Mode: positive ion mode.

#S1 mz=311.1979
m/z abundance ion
311.203 2.4
293.211 2.0
169.196 1.0
159.041 1.6
143.010 90.9 C2H8O5P+
140.010 3.4
127.148 1.3
124.999 6.4 C2H6O4P+
116.994 6.2
113.132 2.8
111.116 1.9
99.116 5.6 C7H15+
98.984 100.0 H4O4P+
97.101 3.2
86.104 4.0
85.101 81.5 C6H13+
83.085 2.4
72.088 3.9
71.085 90.4 C5H11+
69.069 2.3
58.073 1.6
57.069 49.0 C4H9+
ID: Ion C14H32O5P+, likely [M+H]+ of C14H31O5P; structure open. Class: Organic phosphoric acids and derivatives. Estimated probability 0.92. tR 535 s.

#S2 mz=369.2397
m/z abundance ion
369.240 7.0 C17H38O6P+ (precursor)
351.230 1.7
333.203 3.7
308.294 3.1
219.136 1.7
187.036 100.0 C4H12O6P+
169.025 4.2 C4H10O5P+
143.010 3.9
140.010 2.7
124.999 11.4 C2H6O4P+
116.994 7.1
111.116 3.3
99.116 2.1
98.984 62.0 H4O4P+
97.101 2.3
89.059 17.8 C4H9O2+
85.101 25.6 C6H13+
83.085 3.2
81.070 1.2
71.085 28.2 C5H11+
69.069 4.8 C5H9+
57.070 14.5 C4H9+
ID: Ion C17H38O6P+, likely [M+H]+ of C17H37O6P; structure open. Estimated probability 0.93. tR 539 s.
Structure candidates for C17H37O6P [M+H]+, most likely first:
- 2-(2-tridecoxyethoxy)ethyl dihydrogen phosphate, CCCCCCCCCCCCCOCCOCCOP(=O)(O)O, p=23%
- 2-[2-(11-methyldodecoxy)ethoxy]ethyl dihydrogen phosphate, CC(C)CCCCCCCCCCOCCOCCOP(=O)(O)O, p=13%
- not listed, p=64%

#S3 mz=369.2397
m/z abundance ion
369.239 3.1 C17H38O6P+ (precursor)
188.039 4.8
187.036 100.0 C4H12O6P+
169.025 3.6
159.041 1.1
143.010 2.1
140.010 1.8
124.999 7.1 C2H6O4P+
116.994 3.5
111.116 2.2
99.116 1.1
98.984 48.3 H4O4P+
97.101 1.8
89.059 15.8 C4H9O2+
86.104 1.2
85.101 17.3 C6H13+
83.085 1.6
72.088 1.2
71.085 19.9 C5H11+
69.069 2.3
57.069 10.2 C4H9+
ID: Ion C17H38O6P+, likely [M+H]+ of C17H37O6P; structure open. Class: Organic phosphoric acids and derivatives. Estimated probability 0.93. tR 540 s.
Structure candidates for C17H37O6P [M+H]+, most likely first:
- 2-(2-tridecoxyethoxy)ethyl dihydrogen phosphate, CCCCCCCCCCCCCOCCOCCOP(=O)(O)O, p=23%
- 2-[2-(11-methyldodecoxy)ethoxy]ethyl dihydrogen phosphate, CC(C)CCCCCCCCCCOCCOCCOP(=O)(O)O, p=13%
- not listed, p=64%

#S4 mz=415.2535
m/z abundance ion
233.067 1.5
177.112 13.2
151.096 1.6
149.117 2.0
134.089 4.0
133.085 85.5
131.070 2.5 C6H11O3+
130.086 5.1
107.070 7.6 C4H11O3+
90.062 3.3
89.059 100.0 C4H9O2+
87.044 5.2 C4H7O2+
ID: Formula C18H38O10, ion [M+H]+. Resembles Nonaethylene glycol (OCCOCCOCCOCCOCCOCCOCCOCCOCCO) but not peak for peak; possibly an isomer. tR 542 s.

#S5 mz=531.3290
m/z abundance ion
531.326 9.6 C24H52O10P+ (precursor)
364.144 5.2
363.140 28.5 C12H28O10P+
319.114 6.7 C10H24O9P+
301.104 8.4 C10H22O8P+
275.088 8.2 C8H20O8P+
257.078 17.2 C8H18O7P+
231.062 10.7 C6H16O7P+
213.052 22.0 C6H14O6P+
187.036 6.5 C4H12O6P+
177.112 15.8
170.029 4.8
169.025 84.6 C4H10O5P+
143.010 4.5 C2H8O5P+
133.085 41.9
124.999 100.0 C2H6O4P+
111.116 4.0
97.101 4.2 C7H13+
89.059 41.8 C4H9O2+
85.101 22.6 C6H13+
71.085 23.0 C5H11+
57.070 13.2 C4H9+
ID: Ion C24H52O10P+, likely [M+H]+ of C24H51O10P; structure open. Class: Organic phosphoric acids and derivatives. Estimated probability 0.97. tR 544 s.
Structure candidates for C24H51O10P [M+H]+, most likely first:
- CCCCCCCCCCCCOCCOCCOCCOCCOCCOCCOP(=O)(O)O (in silico), p=21%
- not listed, p=79%

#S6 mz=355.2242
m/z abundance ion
355.225 4.3 C16H36O6P+ (precursor)
188.040 4.2
187.036 100.0 C4H12O6P+
169.026 9.3 C4H10O5P+
143.010 3.3
140.010 3.0
124.999 24.7 C2H6O4P+
116.994 6.3
111.116 3.4
107.070 3.9
99.116 3.4
98.984 97.6 H4O4P+
97.101 6.9 C7H13+
90.063 2.8
89.059 74.1 C4H9O2+
86.104 2.4
85.101 36.6 C6H13+
83.085 4.0 C6H11+
73.064 6.0 C4H9O+
71.085 39.9 C5H11+
69.069 4.1 C5H9+
57.069 22.7 C4H9+
ID: Ion C16H36O6P+, likely [M+H]+ of C16H35O6P; structure open. Class: Organic phosphoric acids and derivatives. Estimated probability 0.99. tR 548 s.
Structure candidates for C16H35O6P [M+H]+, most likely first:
- 2-(2-dodecoxyethoxy)ethyl dihydrogen phosphate, CCCCCCCCCCCCOCCOCCOP(=O)(O)O, p=46%
- not listed, p=54%

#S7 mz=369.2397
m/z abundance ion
369.237 1.2 C17H38O6P+ (precursor)
188.039 4.0
187.036 100.0 C4H12O6P+
169.025 2.5
159.041 1.3
143.010 1.0
140.010 2.2
124.999 6.0 C2H6O4P+
116.994 4.6
111.116 1.3
98.984 60.3 H4O4P+
97.101 1.5
89.059 19.0 C4H9O2+
85.101 10.5 C6H13+
83.085 1.1
71.085 12.7 C5H11+
69.069 1.4
57.069 6.3 C4H9+
ID: Ion C17H38O6P+, likely [M+H]+ of C17H37O6P; structure open. Class: Organic phosphoric acids and derivatives. Estimated probability 0.93. tR 554 s.
Structure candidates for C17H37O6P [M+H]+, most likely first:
- 2-(2-tridecoxyethoxy)ethyl dihydrogen phosphate, CCCCCCCCCCCCCOCCOCCOP(=O)(O)O, p=23%
- 2-[2-(11-methyldodecoxy)ethoxy]ethyl dihydrogen phosphate, CC(C)CCCCCCCCCCOCCOCCOP(=O)(O)O, p=13%
- not listed, p=64%

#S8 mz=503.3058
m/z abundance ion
503.311 3.6
321.119 2.2
320.117 2.1
319.114 1.8
178.114 1.2
177.112 11.6
175.096 1.2 C8H15O4+
169.025 3.1
151.096 1.3
149.117 1.7
134.089 6.6
133.085 78.6
131.070 3.0 C6H11O3+
130.086 5.4
124.999 3.7
117.091 1.4 C6H13O2+
107.070 7.2 C4H11O3+ from *OCCOCCO
90.062 4.7
89.059 100.0 C4H9O2+ from *CCOCCO
87.044 8.5 C4H7O2+
73.064 1.1
71.085 1.3
ID: C22H46O12, seen as [M+H]+. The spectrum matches undecaethylene glycol, C(COCCOCCOCCOCCOCCOCCOCCOCCOCCO)OCCO (MSI level 2). tR 554 s.

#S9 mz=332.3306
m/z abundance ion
332.330 100.0 C23H42N+ (precursor)
241.271 2.4
240.268 14.5 C16H34N+ (C7H8 lost)
92.057 0.6
91.054 8.6 C7H7+
58.065 0.7 C3H8N+
ID: Benzyl-dimethyl-tetradecylammonium, CCCCCCCCCCCCCC[N+](C)(C)Cc1ccccc1 or a close isomer (C23H42N, [M]+). Estimated probability 0.96. tR 556 s.
Structure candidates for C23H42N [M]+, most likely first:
- Benzyl-dimethyl-tetradecylammonium, CCCCCCCCCCCCCC[N+](C)(C)Cc1ccccc1, p=96%
- not listed, p=4%

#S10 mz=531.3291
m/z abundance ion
531.324 4.3 C24H52O10P+ (precursor)
363.140 8.0 C12H28O10P+
319.114 3.9
301.104 5.0 C10H22O8P+
275.088 5.9 C8H20O8P+
257.078 12.0 C8H18O7P+
231.062 7.6 C6H16O7P+
213.052 16.5 C6H14O6P+
187.036 4.6 C4H12O6P+
177.112 10.9
170.029 3.9
169.026 69.8 C4H10O5P+
143.010 3.8
133.085 29.1
124.999 100.0 C2H6O4P+
107.070 3.3
98.984 3.3
97.101 3.1
89.059 49.4 C4H9O2+
85.101 15.9 C6H13+
71.085 16.4 C5H11+
57.070 9.1 C4H9+
ID: Ion C24H52O10P+, likely [M+H]+ of C24H51O10P; structure open. Class: Organic phosphoric acids and derivatives. Estimated probability 0.97. tR 571 s.
Structure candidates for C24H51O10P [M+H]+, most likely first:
- CCCCCCCCCCCCOCCOCCOCCOCCOCCOCCOP(=O)(O)O (in silico), p=21%
- not listed, p=79%

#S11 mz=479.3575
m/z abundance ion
399.307 2.7
256.234 1.3
255.231 100.0 C16H31O2+
241.216 16.6 C15H29O2+
227.200 64.0 C14H27O2+
133.085 6.7
103.038 2.0
101.059 1.9
89.059 6.1 C4H9O2+
85.101 1.2
71.085 1.0
ID: Formula only (level 4): C25H50O8, [M+H]+. tR 600 s.

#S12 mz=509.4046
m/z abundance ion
228.203 13.3
227.200 98.4 C14H27O2+
177.111 15.2
151.096 2.4
134.089 3.1
133.085 90.2
130.086 7.0
117.090 4.6 C6H13O2+
113.132 2.4
111.116 5.6 C8H15+
107.070 8.1 C4H11O3+
99.116 3.2
97.101 3.7
90.063 2.5
89.059 100.0
87.043 5.1 C4H7O2+
85.101 30.5 C6H13+
83.085 2.9
73.064 2.5
71.085 35.7 C5H11+
69.069 2.6
57.069 17.3 C4H9+
ID: The ion is C27H57O8+. Class: Organooxygen compounds. Estimated probability 1.00. tR 604 s.

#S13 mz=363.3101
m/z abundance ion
195.122 12.3 C8H19O5+
177.111 5.6
151.096 8.5 C6H15O4+
149.116 1.9
133.085 45.8
130.086 6.9
113.132 1.1 C8H17+
111.116 1.7 C8H15+
107.070 12.6 C4H11O3+
99.116 2.1 C7H15+
97.100 2.6 C7H13+
89.059 100.0
87.043 1.4 C4H7O2+
85.101 18.2 C6H13+
83.085 1.3 C6H11+
73.064 2.3 C4H9O+
71.085 20.6 C5H11+
69.069 1.2 C5H9+
57.069 13.0 C4H9+
ID: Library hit: 3,6,9,12-Tetraoxatetracosan-1-ol; C20H42O5; [M+H]+; CCCCCCCCCCCCOCCOCCOCCOCCO. Branching and double-bond position are not determined by this spectrum. tR 611 s.

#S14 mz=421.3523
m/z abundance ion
239.148 19.3 C10H23O6+
227.200 20.3 C14H27O2+
195.122 6.6 C8H19O5+
177.112 12.7
151.096 9.9 C6H15O4+
149.117 1.9
133.085 89.0
130.086 6.8
127.148 1.4
113.132 1.5
111.116 2.3
107.070 8.5 C4H11O3+
99.117 2.1
97.101 2.4
89.059 100.0
87.043 1.4
85.101 22.3 C6H13+
83.085 1.3
73.064 1.5
71.085 25.5 C5H11+
69.069 2.0
57.070 12.7 C4H9+
ID: Ion C23H49O6+, likely [M+H]+ of C23H48O6; structure open. Class: Organooxygen compounds. Estimated probability 0.98. tR 615 s.
Structure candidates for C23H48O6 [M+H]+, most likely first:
- 2-[2-[2-[2-(2-tridecoxyethoxy)ethoxy]ethoxy]ethoxy]ethanol, CCCCCCCCCCCCCOCCOCCOCCOCCOCCO, p=30%
- not listed, p=70%

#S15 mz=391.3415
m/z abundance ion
209.140 4.0
151.096 5.2 C6H15O4+
147.101 7.8 C7H15O3+
133.085 35.5
131.106 6.3 C7H15O2+
125.132 7.1 C9H17+
117.091 3.8
113.132 7.7 C8H17+
111.116 32.2 C8H15+
107.070 5.7 C4H11O3+
103.075 11.8 C5H11O2+
99.116 10.2 C7H15+
97.101 20.0 C7H13+
89.059 55.6
87.080 3.7
87.043 5.7 C4H7O2+
85.101 100.0 C6H13+
83.085 8.2 C6H11+
71.085 91.8 C5H11+
69.069 13.5 C5H9+
59.049 7.0 C3H7O+
57.069 53.4 C4H9+
ID: Ion C22H47O5+, likely [M+H]+ of C22H46O5; structure open. Class: Organooxygen compounds. Estimated probability 0.97. tR 622 s.
Structure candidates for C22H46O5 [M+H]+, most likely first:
- 2-[2-[2-(2-tetradecoxyethoxy)ethoxy]ethoxy]ethanol, CCCCCCCCCCCCCCOCCOCCOCCOCCO, p=16%
- CCCCCCCCCCCCCOCC(C)OCCOCCOCCO (in silico), p=3%
- not listed, p=81%

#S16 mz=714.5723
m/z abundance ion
283.262 100.0 C18H35O2+
177.112 7.8
147.101 6.8 C7H15O3+
133.085 24.4
131.106 8.9 C7H15O2+
127.147 3.9
125.132 5.0 C9H17+
117.091 6.2 C6H13O2+
113.132 6.4 C8H17+
111.116 9.0 C8H15+
107.070 3.3
103.075 7.0 C5H11O2+
99.117 4.4 C7H15+
97.101 8.0 C7H13+
89.059 35.0
87.080 3.9
87.044 4.2 C4H7O2+
85.101 44.3 C6H13+
83.085 4.6 C6H11+
71.085 37.6 C5H11+
69.070 5.8 C5H9+
57.069 17.0 C4H9+
ID: Ion C37H80NO11+, likely [M+NH4]+ of C37H76O11; structure open. Class: Organooxygen compounds. Estimated probability 0.97. tR 645 s.

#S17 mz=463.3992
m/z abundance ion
450.507 11.4
444.277 9.8
288.159 11.4
147.101 11.7 C7H15O3+
127.125 9.6
125.132 17.5 C9H17+
111.116 18.8 C8H15+
103.074 23.7 C5H11O2+
97.101 17.7 C7H13+
89.059 25.8
85.101 85.9 C6H13+
83.085 15.3 C6H11+
71.085 100.0 C5H11+
69.069 16.3 C5H9+
64.012 8.9
59.049 10.4 C3H7O+
57.069 56.2 C4H9+
55.083 9.7
ID: Best ion formula, uncertain: C26H55O6+. Estimated probability 0.56. tR 646 s.
Structure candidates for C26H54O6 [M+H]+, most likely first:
- CCCCCCCCCCCCCOCC(C)OCC(C)OCC(C)OCCOCCO, p=40%
- not listed, p=60%

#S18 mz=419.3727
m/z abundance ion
161.117 4.0 C8H17O3+
127.147 3.8
125.132 14.3 C9H17+
117.090 3.5
113.132 7.1 C8H17+
112.120 2.8
111.116 26.6 C8H15+
104.078 2.0
103.075 29.4 C5H11O2+
101.059 2.7
99.116 8.5 C7H15+
97.101 13.9 C7H13+
87.080 5.0 C5H11O+
86.104 7.8
85.101 97.1 C6H13+
83.085 8.6 C6H11+
72.088 6.2
71.085 100.0 C5H11+
69.069 12.7 C5H9+
59.049 17.8 C3H7O+
58.073 3.6
57.069 46.9 C4H9+
ID: Ion C24H51O5+, likely [M+H]+ of C24H50O5; structure open. Class: Organooxygen compounds. Estimated probability 0.93. tR 653 s.
Structure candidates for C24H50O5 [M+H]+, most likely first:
- CCCCCCCCCCCCOCC(C)OCC(C)OCC(C)OCC(C)O, p=9%
- CCCCCCCCCCCCCOCC(C)OCC(C)OCC(C)OCCO (in silico), p=3%
- not listed, p=88%

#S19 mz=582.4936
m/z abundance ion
223.153 5.9 C10H23O5+
205.143 5.9 C10H21O4+
191.127 6.8 C9H19O4+
161.117 7.5 C8H17O3+
147.101 19.9 C7H15O3+
133.086 14.0
131.106 13.5 C7H15O2+
127.148 10.2 C9H19+
125.132 16.5 C9H17+
113.132 10.5 C8H17+
111.116 30.4 C8H15+
103.075 17.8 C5H11O2+
99.116 21.1 C7H15+
97.100 16.4 C7H13+
89.059 38.8
87.044 7.0 C4H7O2+
85.101 100.0 C6H13+
83.085 6.1 C6H11+
71.085 94.3 C5H11+
69.070 8.5 C5H9+
59.049 9.9 C3H7O+
57.070 36.7 C4H9+
ID: Ion C31H68NO8+, likely [M+NH4]+ of C31H64O8; structure open. Class: Organooxygen compounds. Estimated probability 0.96. tR 653 s.
Structure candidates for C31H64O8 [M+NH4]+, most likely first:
- CCCCCCCCCCCCCOCC(C)OCC(C)OCC(C)OCC(C)OCCOCCOCCO, p=11%
- CCCCCCCCCCCCCOCCOCC(C)OCC(C)OCC(C)OCC(C)OCCOCCO (in silico), p=9%
- not listed, p=80%

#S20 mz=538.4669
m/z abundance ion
329.305 5.7
205.143 4.5 C10H21O4+
161.116 7.2 C8H17O3+
147.101 16.5 C7H15O3+
131.106 11.0 C7H15O2+
127.147 10.9 C9H19+
125.132 24.8 C9H17+
117.090 7.3 C6H13O2+
113.132 15.0 C8H17+
111.116 39.4 C8H15+
103.075 33.4 C5H11O2+
99.116 18.0 C7H15+
97.100 17.2 C7H13+
89.059 25.7
87.080 9.2 C5H11O+
87.044 4.8 C4H7O2+
85.101 100.0 C6H13+
83.085 13.6 C6H11+
71.085 98.5 C5H11+
69.069 12.7 C5H9+
59.049 13.8 C3H7O+
57.069 51.7 C4H9+
ID: Ion C29H64NO7+, likely [M+NH4]+ of C29H60O7; structure open. Class: Organooxygen compounds. Estimated probability 0.91. tR 658 s.
Structure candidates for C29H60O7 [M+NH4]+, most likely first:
- CCCCCCCCCCCCCOCC(C)OCC(C)OCC(C)OCC(C)OCCOCCO, p=25%
- CCCCCCCCCCCCCCOCC(C)OCC(C)OCC(C)OCCOCCOCCO, p=4%
- CCCCCCCCCCCCCCCOCC(C)OCC(C)OCCOCCOCCOCCO, p=3%
- not listed, p=68%

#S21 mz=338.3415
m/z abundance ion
338.341 100.0 C22H44NO+ (precursor)
321.314 38.2 C22H41O+ (NH3 lost)
304.307 11.8
303.304 43.5 C22H39+ (H2O + NH3 lost)
163.148 13.6 C12H19+
149.132 21.5 C11H17+
142.122 13.1 C8H16NO+
135.116 21.9 C10H15+
128.107 19.1 C7H14NO+
125.096 11.2 C8H13O+
123.116 12.6 C9H15+
121.101 14.9 C9H13+
114.091 23.9 C6H12NO+
111.116 24.7 C8H15+
111.080 11.4 C7H11O+
109.101 18.2 C8H13+
100.075 13.6 C5H10NO+
97.101 37.5 C7H13+
95.085 21.5 C7H11+
83.085 27.4 C6H11+
81.069 14.1 C6H9+
69.069 13.2
ID: C22H43NO, seen as [M+H]+: FA 22:1 amide. tR 690 s.

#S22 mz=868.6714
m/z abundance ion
695.518 1.9
285.358 1.9
285.270 2.0
283.261 13.4 C18H35O2+
255.231 100.0 C16H31O2+
246.215 2.1
241.216 9.8 C15H29O2+
227.199 95.1 C14H27O2+
214.115 1.8
199.168 10.1 C12H23O2+
111.101 1.9
108.018 2.2
106.947 1.7
77.985 1.7
76.956 1.7
76.922 2.3
66.055 1.8
ID: Ion C46H94NO13+, likely [M+NH4]+ of C46H90O13; structure open. Estimated probability 0.92. tR 750 s.
Structure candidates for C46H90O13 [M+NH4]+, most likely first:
- CCCCCCCCCCCCCC(=O)OCCOCCOCCOCCOCCOCCOCCOCCOCCOCCOC(=O)CCCCCCCCCCC (in silico), p=22%
- not listed, p=78%

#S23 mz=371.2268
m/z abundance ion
327.199 1.5
283.173 1.4
239.148 1.8
177.111 14.5
151.096 2.1
149.116 1.7
133.085 92.2
131.069 1.6
130.086 8.5
117.090 1.1
107.069 7.0 C4H11O3+
89.059 100.0 C4H9O2+
87.043 4.0 C4H7O2+
ID: Octaethylene glycol, OCCOCCOCCOCCOCCOCCOCCOCCO or a close isomer (C16H34O9, [M+H]+). Estimated probability 0.93. tR 844 s.
Structure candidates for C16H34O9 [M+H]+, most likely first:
- Octaethylene glycol, OCCOCCOCCOCCOCCOCCOCCOCCO, p=46%
- not listed, p=54%

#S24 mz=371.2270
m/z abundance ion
327.201 1.1
283.175 1.2
280.019 1.3
239.149 1.1
177.111 15.5
151.096 2.5
149.116 2.0
147.064 1.3
133.085 91.1
131.069 2.1
130.085 8.7
107.069 7.4 C4H11O3+
89.059 100.0 C4H9O2+
87.043 3.6
ID: Octaethylene glycol, OCCOCCOCCOCCOCCOCCOCCOCCO or a close isomer (C16H34O9, [M+H]+). Class: Organooxygen compounds. Estimated probability 0.93. tR 846 s.
Structure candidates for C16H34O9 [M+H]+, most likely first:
- Octaethylene glycol, OCCOCCOCCOCCOCCOCCOCCOCCO, p=46%
- not listed, p=54%

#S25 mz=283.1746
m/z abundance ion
283.173 12.5 C12H27O7+ (precursor)
259.893 1.1
254.917 1.0
241.857 1.6
239.147 4.1 C10H23O6+ (C2H4O lost)
195.123 3.2
177.111 12.2
151.096 4.0 C6H15O4+ from *OCCOCCOCCO
149.117 1.8
133.085 77.7
130.086 7.5
107.070 7.8
89.059 100.0 C4H9O2+ from *CCOCCO
87.044 2.2 C4H7O2+
ID: [M+H]+ of Hexaethylene glycol (C12H26O7); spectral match. OCCOCCOCCOCCOCCOCCO. tR 847 s.

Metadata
Source given for the study: environmental samples
Acquired on: LTQ Orbitrap Elite
Study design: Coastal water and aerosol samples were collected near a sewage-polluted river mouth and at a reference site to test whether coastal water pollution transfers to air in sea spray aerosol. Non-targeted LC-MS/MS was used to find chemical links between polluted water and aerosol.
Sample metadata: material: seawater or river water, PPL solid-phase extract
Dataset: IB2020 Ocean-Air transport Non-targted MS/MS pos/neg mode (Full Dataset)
